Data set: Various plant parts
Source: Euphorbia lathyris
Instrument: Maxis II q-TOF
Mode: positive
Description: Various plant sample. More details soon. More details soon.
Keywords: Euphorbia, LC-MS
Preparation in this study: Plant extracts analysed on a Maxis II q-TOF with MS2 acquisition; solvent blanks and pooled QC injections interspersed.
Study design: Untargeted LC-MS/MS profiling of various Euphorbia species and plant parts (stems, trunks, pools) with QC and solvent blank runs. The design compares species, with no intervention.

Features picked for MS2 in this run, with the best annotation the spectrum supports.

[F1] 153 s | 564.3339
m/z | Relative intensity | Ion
109.0990 | 1055 | 
121.1005 | 1144 | 
131.0836 | 850 | 
133.1011 | 1406 | 
145.1014 | 809 | C11H13+
147.1164 | 1065 | C11H15+
149.1317 | 859 | 
159.1147 | 1174 | 
161.1303 | 1174 | 
173.1236 | 985 | 
177.1246 | 757 | 
229.1415 | 3122 | C12H21O4+
241.1935 | 1188 | C18H25+
257.1874 | 951 | C18H25O+
259.2052 | 3520 | C18H27O+
260.2108 | 803 | 
269.1729 | 2339 | C15H25O4+
275.1995 | 1731 | C18H27O2+
309.2017 | 956 | 
349.2373 | 1437 | 
351.2513 | 9999 | C21H35O4+
352.2586 | 1727 | C21H36O4+•
Assignment: C27H50NO11+; most likely C27H46O11 as [M+NH4]+. No structure assigned.

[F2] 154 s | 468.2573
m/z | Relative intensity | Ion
105.0701 | 536 | C8H9+
107.0850 | 593 | C8H11+
143.0855 | 638 | C11H11+
149.0956 | 707 | C10H13O+
157.1034 | 548 | 
159.1146 | 619 | 
171.1122 | 732 | 
173.1318 | 767 | C13H17+
183.1163 | 607 | C14H15+
255.1729 | 738 | C18H23O+
269.1899 | 1507 | C19H25O+
279.1752 | 910 | 
296.1743 | 635 | 
297.1825 | 5180 | 
298.1851 | 1156 | 
315.1967 | 619 | 
331.1883 | 4448 | C20H27O4+
332.1898 | 639 | 
357.2013 | 2040 | 
391.2086 | 9999 | C22H31O6+
392.2149 | 1520 | 
417.2256 | 568 | 
Assignment: C24H38NO8+; most likely C24H34O8 as [M+NH4]+. No structure assigned.

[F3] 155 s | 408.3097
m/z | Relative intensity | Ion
95.0853 | 743 | C7H11+
105.0707 | 589 | 
109.1016 | 907 | 
119.0847 | 1129 | C9H11+
149.1303 | 996 | 
151.0760 | 801 | 
161.1325 | 695 | 
163.1478 | 978 | C12H19+
175.1461 | 746 | C13H19+
189.0880 | 624 | 
191.1055 | 716 | C12H15O2+
201.1624 | 890 | C15H21+
203.1793 | 2002 | C15H23+
215.1761 | 1468 | 
263.1967 | 647 | 
271.2410 | 9999 | C20H31+
272.2444 | 1828 | 
313.1789 | 640 | 
331.2614 | 2624 | C22H35O2+
332.2647 | 812 | 
373.1979 | 834 | 
408.3083 | 7636 | C24H42NO4+ (precursor)
Assignment: C24H42NO4+; most likely C24H38O4 as [M+NH4]+. No structure assigned. Likely class: Prenol lipids.

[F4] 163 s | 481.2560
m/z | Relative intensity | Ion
131.0490 | 5234 | C9H7O+
173.1317 | 1257 | C13H17+
183.1163 | 1383 | C14H15+
195.1152 | 1207 | C15H15+
199.1116 | 1337 | C14H15O+
239.1433 | 1918 | 
251.1787 | 2063 | C19H23+
255.1378 | 1783 | C17H19O2+
269.1865 | 5346 | 
270.1909 | 1466 | 
279.1729 | 2108 | C20H23O+
281.1848 | 4004 | 
287.1988 | 1374 | C19H27O2+
297.1842 | 9999 | C20H25O2+
298.1858 | 2213 | 
299.1985 | 4018 | C20H27O2+
315.1926 | 7758 | C20H27O3+
316.1989 | 3388 | 
385.2352 | 1413 | C24H33O4+
403.2475 | 3076 | 
404.2488 | 2717 | 
463.2451 | 1577 | C29H35O5+
Assignment: C29H37O6+; most likely C29H36O6 as [M+H]+. No structure assigned.
Structure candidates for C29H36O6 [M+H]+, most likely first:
  jolkinol A, CC1CC2(OC(=O)C=Cc3ccccc3)C(=O)C(CO)=CC3C(CCC4(C)OC4C2C1O)C3(C)C, p=0.18
  other, p=0.82

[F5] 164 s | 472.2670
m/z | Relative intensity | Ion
105.0358 | 1043 | 
133.0984 | 732 | 
145.1004 | 668 | C11H13+
161.0937 | 1012 | 
215.1416 | 581 | C15H19O+
227.1433 | 1491 | 
239.1412 | 653 | C17H19O+
251.1787 | 941 | C19H23+
255.1377 | 851 | C17H19O2+
257.1538 | 1064 | C17H21O2+
259.1352 | 559 | 
269.1873 | 4443 | C19H25O+
270.1891 | 664 | 
279.1721 | 1761 | C20H23O+
287.1983 | 1108 | C19H27O2+
297.1819 | 8039 | C20H25O2+
298.1880 | 1215 | 
315.1941 | 9999 | C20H27O3+
316.1943 | 1016 | 
437.2317 | 2009 | C27H33O5+
438.2329 | 788 | 
455.3544 | 622 | 
Assignment: C27H38NO6+; most likely C27H34O6 as [M+NH4]+. No structure assigned.

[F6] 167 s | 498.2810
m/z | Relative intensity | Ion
131.0493 | 3696 | C9H7O+
147.1165 | 792 | C11H15+
163.1100 | 1063 | C11H15O+
189.1302 | 917 | 
199.1484 | 979 | 
201.1260 | 1063 | C14H17O+
209.1314 | 1255 | C16H17+
215.1465 | 1063 | 
217.1616 | 784 | 
239.1452 | 792 | 
251.1812 | 768 | 
255.1414 | 1060 | 
269.1895 | 2976 | C19H25O+
279.1709 | 1420 | C20H23O+
287.2012 | 1931 | 
297.1838 | 9999 | C20H25O2+
298.1908 | 1058 | C20H26O2+•
299.1959 | 735 | 
315.1942 | 9467 | C20H27O3+
316.1976 | 865 | 
445.2566 | 1016 | C26H37O6+
463.2574 | 839 | 
Assignment: C29H40NO6+; most likely C29H36O6 as [M+NH4]+. No structure assigned.

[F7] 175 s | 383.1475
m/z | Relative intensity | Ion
109.0656 | 516 | 
137.0582 | 5170 | C8H9O2+
138.0609 | 438 | 
151.0781 | 327 | 
161.0588 | 5522 | C10H9O2+
162.0654 | 710 | 
199.0749 | 2051 | C13H11O2+
200.0787 | 427 | 
201.1605 | 515 | 
259.0732 | 1199 | 
260.0804 | 699 | 
263.1054 | 1113 | C18H15O2+
269.2235 | 562 | 
287.2369 | 779 | 
291.1010 | 9999 | C19H15O3+
292.1047 | 2378 | 
305.2453 | 2365 | 
308.1018 | 344 | 
323.1255 | 5781 | C20H19O4+
324.1266 | 868 | 
351.1243 | 1383 | 
383.1492 | 392 | C22H23O6+ (precursor)
Assignment: Ion formula C22H23O6+; adduct and structure open. Likely class: 2-arylbenzofuran flavonoids.

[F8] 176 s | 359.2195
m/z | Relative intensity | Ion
107.0879 | 1288 | 
149.0966 | 1411 | 
157.1001 | 1280 | C12H13+
173.0927 | 1431 | 
185.0944 | 1828 | C13H13O+
187.1111 | 1968 | C13H15O+
197.1300 | 1655 | 
199.1129 | 1500 | 
211.1136 | 1207 | 
213.1237 | 1493 | 
215.1401 | 1926 | 
225.1265 | 2927 | C16H17O+
225.1638 | 1825 | C17H21+
241.1242 | 1701 | 
241.1593 | 3000 | 
243.1376 | 3596 | C16H19O2+
253.1944 | 4714 | C19H25+
271.2034 | 4895 | C19H27O+
281.1893 | 5859 | C20H25O+
299.2007 | 9999 | C20H27O2+
341.2051 | 1288 | 
359.2182 | 5678 | C22H31O4+ (precursor)
Assignment: Ion formula C22H31O4+; adduct and structure open.

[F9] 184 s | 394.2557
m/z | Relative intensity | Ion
109.0999 | 951 | C8H13+
125.0569 | 1411 | 
145.1025 | 1235 | 
163.1090 | 1004 | 
163.1485 | 883 | 
165.0928 | 1290 | 
165.1673 | 1012 | 
191.1084 | 1202 | 
213.1642 | 1042 | 
219.1407 | 1070 | 
225.1640 | 964 | 
241.1556 | 1242 | 
253.1924 | 1045 | C19H25+
259.1646 | 908 | 
271.2036 | 2428 | C19H27O+
281.1896 | 2373 | C20H25O+
289.2133 | 2064 | C19H29O2+
299.2011 | 6020 | 
300.2048 | 1025 | 
317.2089 | 9999 | C20H29O3+
318.2112 | 974 | 
377.2283 | 2064 | C22H33O5+
Assignment: Ion formula C22H36NO5+; adduct and structure open.
Structure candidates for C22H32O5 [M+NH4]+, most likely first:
  Crassin-acetate, C=C1C(=O)OC2CC1C(OC(C)=O)CC(C)=CCCC(C)=CCCC2(C)O, p=0.18
  12,13-bisepieupalmerin acetate, C=C1C(=O)OC2C1CC1OC1(C)CCC=C(C)CCCC(C)C2OC(C)=O, p=0.05
  other, p=0.77

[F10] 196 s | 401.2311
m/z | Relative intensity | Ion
145.1016 | 768 | 
159.1165 | 903 | C12H15+
171.1155 | 1431 | C13H15+
173.1309 | 1113 | C13H17+
183.1152 | 879 | C14H15+
187.1099 | 1356 | C13H15O+
197.1319 | 2012 | C15H17+
199.1119 | 924 | C14H15O+
211.1503 | 734 | 
215.1423 | 1615 | C15H19O+
225.1272 | 3125 | C16H17O+
239.1424 | 713 | C17H19O+
243.1361 | 1300 | C16H19O2+
253.1928 | 8398 | C19H25+
254.1971 | 1142 | 
271.2058 | 4084 | C19H27O+
272.2060 | 782 | 
281.1888 | 9525 | C20H25O+
282.1931 | 1254 | 
299.1989 | 9999 | C20H27O2+
300.2023 | 1450 | 
341.2107 | 1176 | C22H29O3+
Assignment: Ion formula C24H33O5+; adduct and structure open.

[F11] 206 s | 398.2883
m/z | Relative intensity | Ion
93.0702 | 1105 | C7H9+
119.0861 | 1315 | 
121.0998 | 2137 | 
123.1162 | 1369 | C9H15+
135.1170 | 915 | C10H15+
145.1004 | 1105 | C11H13+
159.1178 | 1673 | 
161.1324 | 1153 | 
163.1117 | 943 | C11H15O+
181.1199 | 1112 | 
243.2082 | 922 | 
267.2097 | 3767 | C20H27+
285.2207 | 5385 | C20H29O+
286.2257 | 1144 | 
303.2314 | 9999 | C20H31O2+
304.2355 | 1472 | 
321.2439 | 1767 | 
327.2300 | 1137 | C22H31O2+
345.2381 | 2219 | 
363.2522 | 5336 | C22H35O4+
381.2611 | 1676 | C22H37O5+
398.2888 | 4108 | C22H40NO5+ (precursor)
Assignment: C22H40NO5+; most likely C22H36O5 as [M+NH4]+. No structure assigned.

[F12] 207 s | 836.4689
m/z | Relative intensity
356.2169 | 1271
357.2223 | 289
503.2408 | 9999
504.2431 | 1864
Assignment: Not annotated.

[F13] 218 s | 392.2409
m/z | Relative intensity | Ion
111.0784 | 584 | 
149.0226 | 612 | C8H5O3+
175.1093 | 770 | 
201.1274 | 655 | C14H17O+
211.1474 | 893 | C16H19+
213.1270 | 1926 | C15H17O+
215.1417 | 723 | C15H19O+
227.1403 | 1072 | C16H19O+
237.1291 | 613 | 
241.1231 | 1301 | 
241.1552 | 720 | 
251.1774 | 754 | C19H23+
255.1398 | 827 | 
269.1886 | 7084 | C19H25O+
270.1939 | 1074 | 
279.1739 | 1824 | C20H23O+
297.1838 | 5234 | C20H25O2+
298.1882 | 696 | 
315.1947 | 9999 | C20H27O3+
316.1968 | 1422 | 
357.2025 | 1377 | C22H29O4+
392.2435 | 619 | C22H34NO5+ (precursor)
Assignment: C22H34NO5+; most likely C22H30O5 as [M+NH4]+. No structure assigned.
Structure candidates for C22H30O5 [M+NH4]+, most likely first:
  Guanacastepene A, CC(=O)OC1C(=O)C2=CC3=C(C=O)C(O)CCC3(C)CCC2(C)C1C(C)C, p=0.10
  other, p=0.90

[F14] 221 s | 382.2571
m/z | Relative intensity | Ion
135.1180 | 525 | 
137.1335 | 962 | 
161.1285 | 614 | 
177.0544 | 3071 | C10H9O3+
209.0792 | 6645 | C11H13O4+
210.0851 | 818 | 
223.0943 | 1567 | C12H15O4+
231.1385 | 638 | 
247.1699 | 522 | 
269.1894 | 889 | C19H25O+
269.2162 | 965 | 
286.2261 | 908 | 
287.1976 | 3515 | C19H27O2+
287.2310 | 1662 | 
288.2125 | 731 | 
288.2196 | 522 | 
305.2104 | 1239 | C19H29O3+
315.1917 | 5727 | C20H27O3+
316.1967 | 1233 | 
329.2510 | 516 | 
347.2197 | 9999 | C21H31O4+
348.2255 | 897 | 
Assignment: C21H36NO5+; most likely C21H32O5 as [M+NH4]+. No structure assigned.

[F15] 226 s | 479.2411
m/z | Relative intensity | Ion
105.0324 | 5185 | C7H5O+
119.0852 | 620 | C9H11+
159.1163 | 641 | C12H15+
161.0935 | 635 | 
171.1163 | 806 | C13H15+
177.0914 | 646 | 
185.0930 | 630 | 
189.1259 | 1193 | C13H17O+
209.1285 | 620 | 
217.1221 | 881 | C14H17O2+
237.1261 | 804 | C17H17O+
251.1803 | 1516 | 
269.1878 | 3838 | C19H25O+
279.1718 | 6689 | C20H23O+
280.1743 | 1060 | 
297.1835 | 9999 | C20H25O2+
298.1862 | 1086 | 
315.1920 | 831 | C20H27O3+
401.2063 | 650 | C27H29O3+
403.2453 | 1426 | 
419.2209 | 1981 | C27H31O4+
479.2343 | 1201 | C29H35O6+ (precursor)
Assignment: Ion formula C29H35O6+; adduct and structure open.

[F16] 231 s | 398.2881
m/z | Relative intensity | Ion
121.1015 | 2170 | 
123.1168 | 712 | C9H15+
135.1193 | 1017 | 
143.0870 | 740 | 
145.1002 | 1498 | C11H13+
147.1151 | 692 | C11H15+
161.1311 | 1597 | 
181.1220 | 951 | C11H17O2+
211.1432 | 820 | 
243.2103 | 744 | 
255.2099 | 846 | C19H27+
257.2291 | 674 | 
267.2100 | 2624 | C20H27+
285.2190 | 3896 | C20H29O+
286.2259 | 804 | 
302.2198 | 1307 | 
303.2295 | 9999 | C20H31O2+
304.2343 | 941 | 
321.2411 | 2019 | C20H33O3+
345.2394 | 2251 | C22H33O3+
363.2498 | 4052 | C22H35O4+
398.2927 | 1767 | 
Assignment: C22H40NO5+; most likely C22H36O5 as [M+NH4]+. No structure assigned. Likely class: Prenol lipids.

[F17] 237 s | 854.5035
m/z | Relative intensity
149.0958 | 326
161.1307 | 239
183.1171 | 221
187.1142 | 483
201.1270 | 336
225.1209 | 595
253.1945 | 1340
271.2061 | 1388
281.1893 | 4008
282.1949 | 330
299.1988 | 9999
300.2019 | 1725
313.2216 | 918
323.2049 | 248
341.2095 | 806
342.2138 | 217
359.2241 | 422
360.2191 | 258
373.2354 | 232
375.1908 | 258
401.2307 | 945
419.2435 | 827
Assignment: No annotation.

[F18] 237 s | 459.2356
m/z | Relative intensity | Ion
107.0827 | 1335 | 
133.0969 | 970 | 
159.1157 | 1037 | C12H15+
201.1299 | 805 | 
209.1289 | 1393 | 
219.1203 | 837 | C10H19O5+
223.1108 | 1789 | C16H15O+
225.1676 | 886 | 
237.1242 | 1108 | 
251.1795 | 2261 | C19H23+
252.1763 | 1401 | 
269.1843 | 2282 | 
279.1724 | 9999 | C20H23O+
280.1787 | 2189 | 
297.1841 | 7349 | C20H25O2+
298.1853 | 841 | 
339.1917 | 1709 | C22H27O3+
399.2124 | 1664 | C24H31O5+
400.2218 | 801 | 
415.3190 | 3356 | 
416.3282 | 1322 | 
423.3170 | 935 | 
Assignment: Ion formula C26H35O7+; adduct and structure open.

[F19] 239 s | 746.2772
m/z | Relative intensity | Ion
103.0546 | 247 | 
131.0480 | 1457 | C9H7O+
137.0581 | 277 | 
145.0272 | 466 | C9H5O2+
161.0580 | 2430 | C10H9O2+
163.0741 | 3398 | C10H11O2+
164.0759 | 347 | 
177.0537 | 9999 | C10H9O3+
178.0585 | 705 | 
179.0701 | 386 | 
199.0747 | 643 | C13H11O2+
291.1025 | 1326 | C22H13N+•
323.0928 | 1027 | C22H13NO2+•
323.1261 | 2207 | C20H19O4+
324.1308 | 245 | 
355.1158 | 1487 | C20H19O6+
373.1228 | 848 | 
485.1548 | 310 | 
517.1817 | 1527 | C30H29O8+
518.1908 | 230 | 
535.1910 | 341 | 
Assignment: C40H44NO13+; most likely C40H40O13 as [M+NH4]+. No structure assigned.
Structure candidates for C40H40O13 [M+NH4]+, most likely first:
  COc1cc(C=CC(=O)OCC=Cc2ccc(OC(COC(=O)C=Cc3ccc(O)c(OC)c3)C(O)c3ccc(O)c(OC)c3)c(OC)c2)ccc1O (in silico), p=0.22
  other, p=0.78

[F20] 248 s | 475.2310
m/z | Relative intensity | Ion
133.1015 | 1359 | 
145.1016 | 707 | 
189.0935 | 1517 | 
191.1028 | 909 | 
211.1103 | 1020 | C15H15O+
221.1287 | 763 | 
239.1056 | 2010 | C16H15O2+
239.1421 | 1710 | C17H19O+
241.1187 | 733 | 
253.1207 | 1449 | C17H17O2+
267.1712 | 3828 | C19H23O+
295.1675 | 9999 | C20H23O2+
296.1715 | 1007 | 
313.1780 | 1869 | C20H25O3+
355.1887 | 3488 | C22H27O4+
373.2004 | 729 | C22H29O5+
415.2102 | 1551 | C24H31O6+
423.3228 | 1594 | 
439.3583 | 1256 | 
440.3627 | 771 | 
441.3342 | 784 | 
475.2345 | 1251 | C26H35O8+ (precursor)
Assignment: Ion formula C26H35O8+; adduct and structure open. Likely class: Prenol lipids.

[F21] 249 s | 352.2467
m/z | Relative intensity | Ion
95.0847 | 459 | C7H11+
107.0834 | 502 | 
109.1005 | 491 | C8H13+
119.0842 | 564 | C9H11+
133.1008 | 471 | 
135.1150 | 653 | C10H15+
147.1137 | 549 | 
149.1349 | 545 | 
159.1148 | 460 | 
165.0528 | 642 | C9H9O3+
213.1594 | 796 | 
233.1562 | 571 | 
259.1707 | 481 | 
259.2046 | 1578 | C18H27O+
261.1825 | 489 | C17H25O2+
271.2049 | 2126 | C19H27O+
289.2138 | 1564 | C19H29O2+
299.2010 | 3940 | 
300.1985 | 519 | 
317.2106 | 9999 | C20H29O3+
318.2126 | 1700 | 
334.2052 | 469 | 
Assignment: C20H34NO4+; most likely C20H30O4 as [M+NH4]+. No structure assigned.

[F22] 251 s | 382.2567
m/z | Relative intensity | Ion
125.1321 | 411 | C9H17+
137.1317 | 748 | C10H17+
149.0588 | 953 | C9H9O2+
163.0749 | 411 | C10H11O2+
177.0534 | 3552 | C10H9O3+
191.0678 | 786 | 
209.0805 | 6943 | C11H13O4+
209.1114 | 337 | 
210.0837 | 589 | 
223.0950 | 1568 | C12H15O4+
269.1900 | 817 | C19H25O+
269.2307 | 488 | 
287.1995 | 2468 | C19H27O2+
288.2021 | 351 | 
297.1858 | 666 | 
315.1942 | 6259 | C20H27O3+
316.1972 | 903 | 
319.2234 | 449 | C20H31O3+
329.2109 | 572 | C21H29O3+
331.2265 | 394 | 
347.2202 | 9999 | C21H31O4+
348.2253 | 1548 | 
Assignment: C21H36NO5+; most likely C21H32O5 as [M+NH4]+. No structure assigned.

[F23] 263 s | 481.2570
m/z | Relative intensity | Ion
105.0326 | 2998 | C7H5O+
169.0999 | 944 | C13H13+
185.1318 | 1051 | C14H17+
197.1307 | 1124 | C15H17+
211.1464 | 901 | C16H19+
221.1320 | 1175 | C17H17+
225.1272 | 1495 | C16H17O+
225.1635 | 1165 | C17H21+
239.1407 | 2641 | C17H19O+
239.1760 | 1164 | 
253.1936 | 2386 | C19H25+
263.1785 | 1904 | C20H23+
269.1883 | 950 | C19H25O+
281.1888 | 9999 | C20H25O+
282.1907 | 1280 | 
297.1845 | 1871 | C20H25O2+
298.1870 | 1077 | 
299.1994 | 3896 | C20H27O2+
403.2340 | 2580 | 
404.2467 | 1045 | 
421.2356 | 1766 | C27H33O4+
481.2554 | 4223 | C29H37O6+ (precursor)
Assignment: Ion formula C29H37O6+; adduct and structure open.

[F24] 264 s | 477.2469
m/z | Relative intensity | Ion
159.1151 | 853 | C12H15+
161.0952 | 1175 | C11H13O+
173.0964 | 1170 | 
173.1322 | 807 | C13H17+
187.1111 | 992 | C13H15O+
199.1112 | 807 | C14H15O+
201.1268 | 2020 | C14H17O+
209.1324 | 1039 | C16H17+
211.1106 | 1328 | C15H15O+
213.1277 | 1844 | 
227.1397 | 865 | 
241.1215 | 908 | C16H17O2+
251.1787 | 2379 | C19H23+
269.1889 | 5082 | C19H25O+
279.1739 | 4843 | C20H23O+
297.1849 | 9999 | C20H25O2+
298.1883 | 1427 | 
315.1951 | 3120 | C20H27O3+
357.2047 | 2397 | C22H29O4+
375.2169 | 843 | C22H31O5+
417.2266 | 1478 | C24H33O6+
477.2487 | 2861 | C26H37O8+ (precursor)
Assignment: C26H37O8+; most likely C26H36O8 as [M+H]+. No structure assigned.

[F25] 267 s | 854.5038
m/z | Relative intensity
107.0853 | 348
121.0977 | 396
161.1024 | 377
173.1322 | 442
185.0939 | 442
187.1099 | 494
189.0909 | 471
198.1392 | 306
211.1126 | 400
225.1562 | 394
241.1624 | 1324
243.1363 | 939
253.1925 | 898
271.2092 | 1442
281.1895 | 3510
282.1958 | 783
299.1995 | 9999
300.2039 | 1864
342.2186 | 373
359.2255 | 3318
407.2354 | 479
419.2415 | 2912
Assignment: Not annotated.
